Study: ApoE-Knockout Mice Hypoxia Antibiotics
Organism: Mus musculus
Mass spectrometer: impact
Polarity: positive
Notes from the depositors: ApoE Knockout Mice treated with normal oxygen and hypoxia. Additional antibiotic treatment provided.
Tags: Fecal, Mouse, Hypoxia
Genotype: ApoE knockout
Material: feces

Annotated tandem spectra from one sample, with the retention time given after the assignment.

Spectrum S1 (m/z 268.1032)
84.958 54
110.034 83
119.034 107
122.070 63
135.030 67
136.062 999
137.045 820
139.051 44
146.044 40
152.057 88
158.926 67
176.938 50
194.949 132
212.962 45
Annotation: Ion C10H14N5O4+, likely [M+H]+ of C10H13N5O4; structure open. Likely class: Purine nucleosides. Estimated probability 0.90. Retention time: 29 s.
Ranked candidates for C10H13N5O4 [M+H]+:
  Adenosine, Nc1ncnc2c1ncn2C1OC(CO)C(O)C1O (0.28)
  2-(hydroxymethyl)-5-(2-imino-1H-purin-9-yl)oxolane-3,4-diol, N=c1nc2c(c[nH]1)ncn2C1OC(CO)C(O)C1O (0.04)
  none of these (0.68)
Peaks:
  110.034 = C4H4N3O+
  135.030 = C5H3N4O+
  136.062 = C5H6N5+
  137.045 = C5H5N4O+
  146.044 = C5H8NO4+
  152.057 = C5H6N5O+

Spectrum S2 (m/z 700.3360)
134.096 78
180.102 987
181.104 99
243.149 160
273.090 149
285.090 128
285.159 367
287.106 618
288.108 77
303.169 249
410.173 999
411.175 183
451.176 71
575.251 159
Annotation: Ion C35H50N5O8S+, likely [M+H]+ of C35H49N5O8S; structure open. Likely class: Tetrapyrroles and derivatives. Estimated probability 0.92. Retention time: 138 s.
Ranked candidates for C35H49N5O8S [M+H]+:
  CCC1=C(C)C(Cc2[nH]c(Cc3[nH]c(CC4NC(=O)C(C)=C4CC)c(C)c3CCC(=O)O)c(CCC(=O)NCCS(=O)(=O)O)c2C)NC1=O (in silico) (0.06)
  CCC1=C(C)C(Cc2[nH]c(Cc3[nH]c(CC4NC(=O)C(C)=C4CC)c(C)c3CCC(=O)NCCS(=O)(=O)O)c(CCC(=O)O)c2C)NC1=O (in silico) (0.05)
  none of these (0.89)
Peaks:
  134.096 = C9H12N+
  180.102 = C10H14NO2+
  243.149 = C15H19N2O+
  303.169 = C17H23N2O3+
  410.173 = C19H28N3O5S+
  575.251 = C28H39N4O7S+

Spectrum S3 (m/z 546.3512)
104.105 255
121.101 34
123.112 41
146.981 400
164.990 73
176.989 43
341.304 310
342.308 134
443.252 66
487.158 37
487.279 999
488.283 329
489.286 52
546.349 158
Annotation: Level 3: C26H54NO7P | [M+Na]+ | LPC 18:0 or isomer. Retention time: 252 s.
Peaks:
  146.981 = C2H5NaO4P+
  341.304 = C21H41O3+
  443.252 = C21H41NaO6P+
  487.279 = C23H45NaO7P+ loss of C3H9N
  546.349 = C26H54NNaO7P+ precursor

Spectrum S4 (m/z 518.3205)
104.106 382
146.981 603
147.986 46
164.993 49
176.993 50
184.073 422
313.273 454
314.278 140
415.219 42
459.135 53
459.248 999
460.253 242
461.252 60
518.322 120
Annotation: Tentative: LPC 16:0 (C24H50NO7P, [M+Na]+). The spectrum gives chain length, not branching or attachment site. Retention time: 212 s.
Peaks:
  104.106 = C5H14NO+
  146.981 = C2H5NaO4P+
  313.273 = C19H37O3+
  415.219 = C19H37NaO6P+
  459.248 = C21H41NaO7P+ loss of C3H9N

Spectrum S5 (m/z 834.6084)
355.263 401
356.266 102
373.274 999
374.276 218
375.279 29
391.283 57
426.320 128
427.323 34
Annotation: The ion is C48H84NO10+. Estimated probability 0.97. Retention time: 158 s.
Peaks:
  355.263 = C24H35O2+
  373.274 = C24H37O3+
  391.283 = C24H39O4+
  426.320 = C24H44NO5+

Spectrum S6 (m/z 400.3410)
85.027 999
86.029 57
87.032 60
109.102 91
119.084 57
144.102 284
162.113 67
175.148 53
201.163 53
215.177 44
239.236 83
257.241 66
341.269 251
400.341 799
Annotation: acylcarnitine; CAR 16:0; C23H45NO4; [M+H]+. Retention time: 243 s.
Peaks:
  85.027 = C4H5O2+
  119.084 = C9H11+
  144.102 = C7H14NO2+
  162.113 = C7H16NO3+
  175.148 = C13H19+
  201.163 = C15H21+
  215.177 = C16H23+
  239.236 = C16H31O+
  400.341 = C23H46NO4+ precursor

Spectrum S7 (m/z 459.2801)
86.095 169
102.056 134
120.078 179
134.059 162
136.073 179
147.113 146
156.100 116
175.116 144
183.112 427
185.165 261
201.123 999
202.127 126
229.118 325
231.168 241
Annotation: Ion C21H39N4O7+, likely [M+H]+ of C21H38N4O7; structure open. Estimated probability 0.94. Retention time: 118 s.
Ranked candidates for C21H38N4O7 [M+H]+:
  CC(C)CC(NC(=O)C(NC(=O)C(N)CCC(=O)O)C(C)C)C(=O)NC(C(=O)O)C(C)C (in silico) (0.11)
  CCC(C)C(NC(=O)C(NC(=O)C(N)CCC(=O)O)C(C)C)C(=O)NC(C(=O)O)C(C)C (in silico) (0.04)
  none of these (0.85)
Peaks:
  86.095 = C5H12N+
  134.059 = C8H8NO+
  147.113 = C6H15N2O2+
  156.100 = C8H14NO2+
  183.112 = C9H15N2O2+
  201.123 = C9H17N2O3+
  229.118 = C10H17N2O4+

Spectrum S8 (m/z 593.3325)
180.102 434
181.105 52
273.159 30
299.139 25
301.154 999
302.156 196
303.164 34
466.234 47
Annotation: Ion C33H45N4O6+, likely [M+H]+ of C33H44N4O6; structure open. Likely class: Tetrapyrroles and derivatives. Estimated probability 0.99. Retention time: 242 s.
Ranked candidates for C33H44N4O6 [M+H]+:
  Urobilinogen, CCC1=C(C)C(Cc2[nH]c(Cc3[nH]c(CC4NC(=O)C(C)=C4CC)c(C)c3CCC(=O)O)c(CCC(=O)O)c2C)NC1=O (0.45)
  none of these (0.55)
Peaks:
  180.102 = C10H14NO2+
  301.154 = C17H21N2O3+
  466.234 = C31H32NO3+

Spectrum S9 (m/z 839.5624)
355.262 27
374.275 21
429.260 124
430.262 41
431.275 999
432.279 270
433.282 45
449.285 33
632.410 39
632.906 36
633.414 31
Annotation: The ion is C48H80NaO10+. Likely class: Steroids and steroid derivatives. Estimated probability 1.00. Retention time: 153 s.

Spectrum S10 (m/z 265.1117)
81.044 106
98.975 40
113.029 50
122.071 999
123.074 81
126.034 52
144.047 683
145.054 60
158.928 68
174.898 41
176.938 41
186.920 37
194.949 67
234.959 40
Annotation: The ion is C12H17N4OS+. Estimated probability 1.00. Retention time: 19 s.
Peaks:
  81.044 = C4H5N2+
  122.071 = C6H8N3+
  144.047 = C6H10NOS+
  145.054 = C4H9N4S+

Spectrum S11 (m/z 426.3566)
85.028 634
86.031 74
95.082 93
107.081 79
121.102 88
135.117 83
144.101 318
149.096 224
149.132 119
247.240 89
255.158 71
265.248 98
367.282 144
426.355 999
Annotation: acylcarnitine; CAR 18:1; C25H47NO4; [M+H]+. Retention time: 253 s.
Peaks:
  85.028 = C4H5O2+
  144.101 = C7H14NO2+
  149.096 = C10H13O+
  149.132 = C11H17+
  247.240 = C18H31+
  255.158 = C14H23O4+
  367.282 = C22H39O4+ loss of C3H9N
  426.355 = C25H48NO4+ precursor

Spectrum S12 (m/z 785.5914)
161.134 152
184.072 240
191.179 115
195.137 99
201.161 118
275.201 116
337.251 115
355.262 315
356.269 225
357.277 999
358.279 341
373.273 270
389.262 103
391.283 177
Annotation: The ion is C48H81O8+. Estimated probability 0.97. Retention time: 171 s.
Peaks:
  184.072 = C9H12O4+•
  191.179 = C14H23+
  195.137 = C12H19O2+
  337.251 = C24H33O+
  355.262 = C24H35O2+
  356.269 = C24H36O2+•
  357.277 = C24H37O2+
  373.273 = C24H37O3+
  391.283 = C24H39O4+

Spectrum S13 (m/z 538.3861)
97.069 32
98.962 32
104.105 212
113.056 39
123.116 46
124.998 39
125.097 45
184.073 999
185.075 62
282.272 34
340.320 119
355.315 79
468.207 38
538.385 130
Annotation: [M+H]+ of LPC 19:0, C27H56NO7P (rule-based lipid annotation). Retention time: 277 s.
Peaks:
  123.116 = C9H15+
  184.073 = C5H15NO4P+
  340.320 = C21H42NO2+
  538.385 = C27H57NO7P+ precursor

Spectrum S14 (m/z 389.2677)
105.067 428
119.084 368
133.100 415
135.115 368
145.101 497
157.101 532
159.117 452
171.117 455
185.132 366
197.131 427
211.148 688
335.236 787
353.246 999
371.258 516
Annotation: The ion is C24H37O4+. Likely class: Steroids and steroid derivatives. Estimated probability 1.00. Retention time: 136 s.
Ranked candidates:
  3-Dehydrocholic acid, CC(CCC(=O)O)C1CCC2C3C(O)CC4CC(=O)CCC4(C)C3CC(O)C12C as [M+H-H2O]+ (0.15)
  3,12-Diketocholanic acid, CC(CCC(=O)O)C1CCC2C3CCC4CC(=O)CCC4(C)C3CC(=O)C12C as [M+H]+ (0.07)
  CC(CCC(=O)O)C1CCC2C3C(O)CC4(O)CC(O)CCC4(C)C3CC(O)C12C as [M+H-2H2O]+ (0.05)
  CC(CCC(=O)O)C1CCC2C3C(O)C(O)C4CC(O)CCC4(C)C3CC(O)C12C as [M+H-2H2O]+ (0.04)
  1beta-Hydroxycholic acid, CC(CCC(=O)O)C1CCC2C3C(O)CC4CC(O)CC(O)C4(C)C3CC(O)C12C as [M+H-2H2O]+ (0.04)
  none of these (0.65)
Peaks:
  133.100 = C10H13+
  145.101 = C11H13+
  157.101 = C12H13+
  159.117 = C12H15+
  171.117 = C13H15+
  185.132 = C14H17+
  197.131 = C15H17+
  335.236 = C24H31O+ loss of 3 H2O
  353.246 = C24H33O2+ loss of 2 H2O
  371.258 = C24H35O3+ loss of H2O

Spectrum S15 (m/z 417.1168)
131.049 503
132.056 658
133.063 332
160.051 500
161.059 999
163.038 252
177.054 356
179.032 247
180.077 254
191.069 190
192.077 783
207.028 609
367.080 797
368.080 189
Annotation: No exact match. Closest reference: Cleomiscosin A, COc1cc(C2Oc3c(OC)cc4ccc(=O)oc4c3OC2CO)ccc1O ([M+H]+ 387.1074), shifted by +30.0106 (+CH2O). That gives C21H20O9 ([M+H]+). The link is tentative. Retention time: 137 s.
Peaks:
  131.049 = C9H7O+
  132.056 = C9H8O+•
  133.063 = C9H9O+
  160.051 = C10H8O2+•
  161.059 = C10H9O2+
  163.038 = C9H7O3+
  177.054 = C10H9O3+
  179.032 = C9H7O4+
  180.077 = C10H12O3+•
  191.069 = C11H11O3+
  192.077 = C11H12O3+•
  207.028 = C10H7O5+
  367.080 = C20H15O7+ loss of CH6O2

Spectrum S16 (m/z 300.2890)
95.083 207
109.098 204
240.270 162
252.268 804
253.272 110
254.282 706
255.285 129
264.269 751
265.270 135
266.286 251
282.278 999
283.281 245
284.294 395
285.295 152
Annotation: The ion is C18H38NO2+. Estimated probability 1.00. Retention time: 203 s.
Peaks:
  252.268 = C17H34N+ loss of CH4O2
  254.282 = C17H36N+ loss of CH2O2
  264.269 = C18H34N+ loss of 2 H2O
  282.278 = C18H36NO+ loss of H2O

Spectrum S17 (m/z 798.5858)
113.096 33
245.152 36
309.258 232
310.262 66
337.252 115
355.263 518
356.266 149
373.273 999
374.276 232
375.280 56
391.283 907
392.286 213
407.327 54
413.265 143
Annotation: The ion is C48H80NO8+. Another ion of the same compound would help confirm this. Estimated probability 0.98. Retention time: 180 s.
Peaks:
  337.252 = C24H33O+
  355.263 = C24H35O2+
  373.273 = C24H37O3+
  391.283 = C24H39O4+
  407.327 = C29H43O+
  413.265 = C26H37O4+

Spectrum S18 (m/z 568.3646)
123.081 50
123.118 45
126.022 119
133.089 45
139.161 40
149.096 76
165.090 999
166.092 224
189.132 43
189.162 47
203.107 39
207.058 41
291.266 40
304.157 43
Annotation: The ion is C31H54NO6S+. Likely class: Prenol lipids. Estimated probability 0.92. Retention time: 256 s.
Peaks:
  126.022 = C2H8NO3S+
  149.096 = C10H13O+
  165.090 = C10H13O2+
  189.162 = C14H21+
  304.157 = C14H26NO4S+

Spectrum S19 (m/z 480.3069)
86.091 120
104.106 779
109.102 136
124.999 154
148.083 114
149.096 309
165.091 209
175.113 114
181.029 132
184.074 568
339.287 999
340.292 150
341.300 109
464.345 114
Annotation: The ion is C23H47NO7P+. Estimated probability 0.99. Retention time: 222 s.
Peaks:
  104.106 = C5H14NO+
  124.999 = C2H6O4P+
  149.096 = C10H13O+
  184.074 = C12H10NO+
  339.287 = C21H39O3+

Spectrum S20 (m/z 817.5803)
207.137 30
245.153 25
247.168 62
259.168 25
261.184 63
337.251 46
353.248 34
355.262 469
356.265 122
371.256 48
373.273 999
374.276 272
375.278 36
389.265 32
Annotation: The ion is C48H81O10+. Likely class: Steroids and steroid derivatives. Estimated probability 1.00. Retention time: 144 s.
Ranked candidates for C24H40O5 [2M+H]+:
  cholic acid, CC(CCC(=O)O)C1CCC2C3C(O)CC4CC(O)CCC4(C)C3CC(O)C12C (0.30)
  none of these (0.70)
Peaks:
  247.168 = C16H23O2+
  261.184 = C17H25O2+
  337.251 = C24H33O+
  355.262 = C24H35O2+
  371.256 = C24H35O3+
  373.273 = C24H37O3+

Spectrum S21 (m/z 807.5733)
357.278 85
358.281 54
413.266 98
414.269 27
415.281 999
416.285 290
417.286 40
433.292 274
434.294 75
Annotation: The ion is C48H80NaO8+. Estimated probability 1.00. Retention time: 194 s.
Peaks:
  357.278 = C24H37O2+

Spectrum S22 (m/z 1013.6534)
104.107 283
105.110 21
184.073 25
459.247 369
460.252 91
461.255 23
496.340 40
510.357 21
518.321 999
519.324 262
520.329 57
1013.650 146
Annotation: The ion is C48H100N2NaO14P2+. Likely class: Glycerophospholipids. Estimated probability 0.99. Retention time: 216 s.
Peaks:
  104.107 = C5H14NO+
  1013.650 = C48H100N2NaO14P2+ precursor

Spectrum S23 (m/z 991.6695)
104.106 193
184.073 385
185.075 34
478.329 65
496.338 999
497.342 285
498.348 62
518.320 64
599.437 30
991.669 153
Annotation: The ion is C48H101N2O14P2+. Likely class: Glycerophospholipids. Estimated probability 0.98. Retention time: 215 s.
Peaks:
  104.106 = C5H14NO+
  184.073 = C5H15NO4P+
  991.669 = C48H101N2O14P2+ precursor

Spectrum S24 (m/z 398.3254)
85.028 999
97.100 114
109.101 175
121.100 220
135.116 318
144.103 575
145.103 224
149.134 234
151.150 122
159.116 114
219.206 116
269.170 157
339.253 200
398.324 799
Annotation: Lipid: CAR 16:1 (C23H43NO4, [M+H]+). The chain is known only by its carbons and double bonds. Retention time: 215 s.
Peaks:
  85.028 = C4H5O2+
  97.100 = C7H13+
  109.101 = C8H13+
  121.100 = C9H13+
  135.116 = C10H15+
  159.116 = C12H15+
  339.253 = C20H35O4+ loss of C3H9N
  398.324 = C23H44NO4+ precursor

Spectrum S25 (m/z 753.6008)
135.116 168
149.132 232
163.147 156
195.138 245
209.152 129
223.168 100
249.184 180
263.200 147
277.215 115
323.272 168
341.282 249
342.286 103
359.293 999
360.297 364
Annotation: The ion is C48H81O6+. Likely class: Steroids and steroid derivatives. Estimated probability 1.00. Retention time: 252 s.
Peaks:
  135.116 = C10H15+
  149.132 = C11H17+
  163.147 = C12H19+
  195.138 = C12H19O2+
  209.152 = C13H21O2+
  223.168 = C14H23O2+
  249.184 = C16H25O2+
  263.200 = C17H27O2+
  277.215 = C18H29O2+
  323.272 = C24H35+
  341.282 = C24H37O+
  359.293 = C24H39O2+

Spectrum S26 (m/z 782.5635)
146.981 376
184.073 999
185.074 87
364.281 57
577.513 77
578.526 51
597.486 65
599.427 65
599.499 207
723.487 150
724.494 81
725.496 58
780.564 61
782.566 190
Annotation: The ion is C42H82NNaO8P+. Estimated probability 0.97. Retention time: 263 s.
Peaks:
  146.981 = C2H5NaO4P+
  364.281 = C20H39NNaO3+
  577.513 = C35H70NaO4+
  597.486 = C39H65O4+
  723.487 = C39H73NaO8P+ loss of C3H9N
  782.566 = C42H82NNaO8P+ precursor

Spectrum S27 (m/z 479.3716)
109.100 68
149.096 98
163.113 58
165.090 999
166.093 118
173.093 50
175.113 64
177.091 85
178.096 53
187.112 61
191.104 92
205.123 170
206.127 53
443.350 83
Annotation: Ion C29H51O5+, likely [M+H]+ of C29H50O5; structure open. Likely class: Prenol lipids. Estimated probability 0.95. Retention time: 275 s.
Ranked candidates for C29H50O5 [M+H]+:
  Cc1c(C)c2c(c(C)c1O)CCC(C)(CCCC(C)CCCC(C)(O)CCC(O)C(C)(C)O)O2 (0.45)
  Cc1c(C)c2c(c(C)c1O)CCC(C)(CCCC(CO)CCCC(CO)CCCC(C)CO)O2 (0.09)
  CCC(O)C(O)CCC(C)(O)CCCC(C)CCCC1(C)CCc2c(C)c(O)c(C)c(C)c2O1 (0.07)
  none of these (0.39)
Peaks:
  109.100 = C8H13+
  149.096 = C10H13O+
  165.090 = C10H13O2+
  177.091 = C11H13O2+
  443.350 = C29H47O3+ loss of 2 H2O

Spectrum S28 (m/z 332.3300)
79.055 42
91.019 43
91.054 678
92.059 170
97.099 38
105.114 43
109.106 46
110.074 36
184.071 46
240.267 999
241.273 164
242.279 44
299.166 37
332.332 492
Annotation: The ion is C23H42N+. Likely class: Benzene and substituted derivatives. Estimated probability 1.00. Retention time: 254 s.
Peaks:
  91.054 = C7H7+
  240.267 = C16H34N+ loss of C7H8
  332.332 = C23H42N+ precursor

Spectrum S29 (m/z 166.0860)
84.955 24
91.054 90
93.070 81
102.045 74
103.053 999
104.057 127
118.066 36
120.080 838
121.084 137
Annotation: Putatively Phenylalanine (C9H11NO2, [M+H]+): NC(Cc1ccccc1)C(=O)O. Retention time: 34 s.
Peaks:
  91.054 = C7H7+ benzyl/tropylium
  93.070 = C7H9+ (piece *Cc1ccccc1)
  103.053 = C8H7+ loss of CH5NO2
  120.080 = C8H10N+ phenylalanine immonium

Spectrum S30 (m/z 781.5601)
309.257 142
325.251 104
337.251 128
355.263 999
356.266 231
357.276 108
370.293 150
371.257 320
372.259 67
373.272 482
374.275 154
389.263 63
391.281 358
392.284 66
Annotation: The ion is C48H77O8+. Likely class: Steroids and steroid derivatives. Estimated probability 0.96. Retention time: 183 s.
Peaks:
  309.257 = C23H33+
  325.251 = C23H33O+
  337.251 = C24H33O+
  355.263 = C24H35O2+
  357.276 = C24H37O2+
  371.257 = C24H35O3+
  373.272 = C24H37O3+
  391.281 = C24H39O4+

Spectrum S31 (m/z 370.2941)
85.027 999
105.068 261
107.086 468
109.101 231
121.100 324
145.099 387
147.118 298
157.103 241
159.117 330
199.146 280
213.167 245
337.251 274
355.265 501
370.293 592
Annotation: Lipid: CAR 14:1 (C21H39NO4, [M+H]+). Retention time: 186 s.
Peaks:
  85.027 = C4H5O2+
  107.086 = C8H11+
  109.101 = C8H13+
  121.100 = C9H13+
  159.117 = C12H15+
  199.146 = C15H19+
  370.293 = C21H40NO4+ precursor

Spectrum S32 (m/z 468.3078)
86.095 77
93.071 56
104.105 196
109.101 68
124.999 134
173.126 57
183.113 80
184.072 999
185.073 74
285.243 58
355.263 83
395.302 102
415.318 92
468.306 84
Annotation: Fragments are those of a lysophosphatidylcholine. Mass fits LPC 14:0, C22H46NO7P, as [M+H]+. The spectrum gives chain length, not branching or attachment site. Retention time: 185 s.
Peaks:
  86.095 = C5H12N+
  109.101 = C8H13+
  124.999 = C2H6O4P+
  183.113 = C7H20O3P+
  184.072 = C5H15NO4P+
  468.306 = C22H47NO7P+ precursor
